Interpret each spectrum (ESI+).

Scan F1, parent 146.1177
84.0444	100	C4H6NO+ (loss of C3H10O)
84.0808	90	C5H10N+ (loss of C2H6O2)
146.1176	86	C7H16NO2+ (precursor)
87.0440	72	C4H7O2+ (loss of C3H9N)
130.0864	45	C6H12NO2+ (loss of CH4)
86.0964	36	C5H12N+ (loss of C2H4O2)
130.0501	36
102.0549	34	C4H8NO2+ (loss of C3H8)
60.0812	33	C3H10N+ (loss of C4H6O2)
128.1071	28	C7H14NO+ (loss of H2O)
72.0810	24	C4H10N+ (loss of C3H6O2)
128.0707	18
70.0654	13	C4H8N+ (loss of C3H8O2)
86.0601	11	C4H8NO+ (loss of C3H8O)
Call: Composition C7H16NO2+; not identified further. Eluted at 16 s.

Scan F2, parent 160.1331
160.1331	100	C8H18NO2+ (precursor)
101.0597	38	C5H9O2+ (loss of C3H9N)
60.0812	28	C3H10N+ (loss of C5H8O2)
113.9638	10
55.0547	8	C4H7+ (loss of C4H11NO2)
98.0600	6	C5H8NO+ (loss of C3H10O)
72.0810	6	C4H10N+ (loss of C4H8O2)
142.0864	4
116.0707	4	C5H10NO2+ (loss of C3H8)
114.0550	4
83.0492	3	C5H7O+ (loss of C3H11NO)
144.0656	3
131.9745	3
102.0630	2
Call: Composition C8H18NO2+; not identified further. Eluted at 17 s.

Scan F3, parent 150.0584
104.0528	100	C4H10NS+ (loss of CH2O2)
56.0499	100	C3H6N+ (loss of C2H6O2S)
133.0320	78	C5H9O2S+ (loss of NH3)
128.0194	46
61.0110	33	C2H5S+ (loss of C3H7NO2)
102.0550	30	C4H8NO2+ (loss of CH4S)
100.0243	23
150.0587	11	C5H12NO2S+ (precursor)
87.0263	11	C4H7S+ (loss of CH5NO2)
110.0088	10
105.0033	9
74.0602	8	C3H8NO+ (loss of C2H4OS)
82.0139	7
86.9927	6
Call: Formula C5H11NO2S, ion [M+H]+. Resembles Methionine (CSCCC(N)C(=O)O) but not peak for peak; possibly an isomer. Eluted at 18 s.

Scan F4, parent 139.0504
139.0504	100	C6H7N2O2+ (precursor)
121.0398	69	C6H5N2O+ (loss of H2O)
95.0604	17	C5H7N2+ (loss of CO2)
103.0390	14
111.9684	10
94.0651	9
93.0447	7	C5H5N2+ (loss of CH2O2)
122.0601	7
110.0601	4
122.0431	3
70.9420	3
79.0213	3
112.0758	3
75.0443	3
Call: C6H7N2O2+; most likely C6H6N2O2 as [M+H]+. No structure assigned. Eluted at 18 s.
Possible structures for C6H6N2O2 [M+H]+ (probability): 0.07 2-aminonicotinic acid, Nc1ncccc1C(=O)O; 0.06 pyridin-3-ylcarbamic acid, O=C(O)Nc1cccnc1; 0.04 Urocanic acid, O=C(O)C=Cc1cnc[nH]1; 0.04 Nicoxamat, O=C(NO)c1cccnc1; 0.79 something else

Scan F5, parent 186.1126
128.0708	100	C6H10NO2+ (loss of C3H6O)
116.0707	40	C5H10NO2+ (loss of C4H6O)
186.1127	23	C9H16NO3+ (precursor)
70.0654	18	C4H8N+ (loss of C5H8O3)
115.0503	10
82.0652	9	C5H8N+ (loss of C4H8O3)
140.1073	6	C8H14NO+ (loss of CH2O2)
129.0741	6
142.0865	6	C7H12NO2+ (loss of C2H4O)
140.0821	5
84.0808	5	C5H10N+ (loss of C4H6O3)
114.0551	5	C5H8NO2+ (loss of C4H8O)
126.0551	4	C6H8NO2+ (loss of C3H8O)
98.0600	4	C5H8NO+ (loss of C4H8O2)
Call: Composition C9H16NO3+; not identified further. Eluted at 18 s.

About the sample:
Organism or sample type: Homo sapiens
Instrument: Q Exactive
Preparation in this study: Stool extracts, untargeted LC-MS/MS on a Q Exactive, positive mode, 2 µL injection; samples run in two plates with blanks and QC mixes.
Run details: method: positive mode, Q Exactive; material: stool; clinical group: schizophrenia
Dataset: Schizophrenia and aging study
Keywords: Metabolomics, Stool, LC/MS
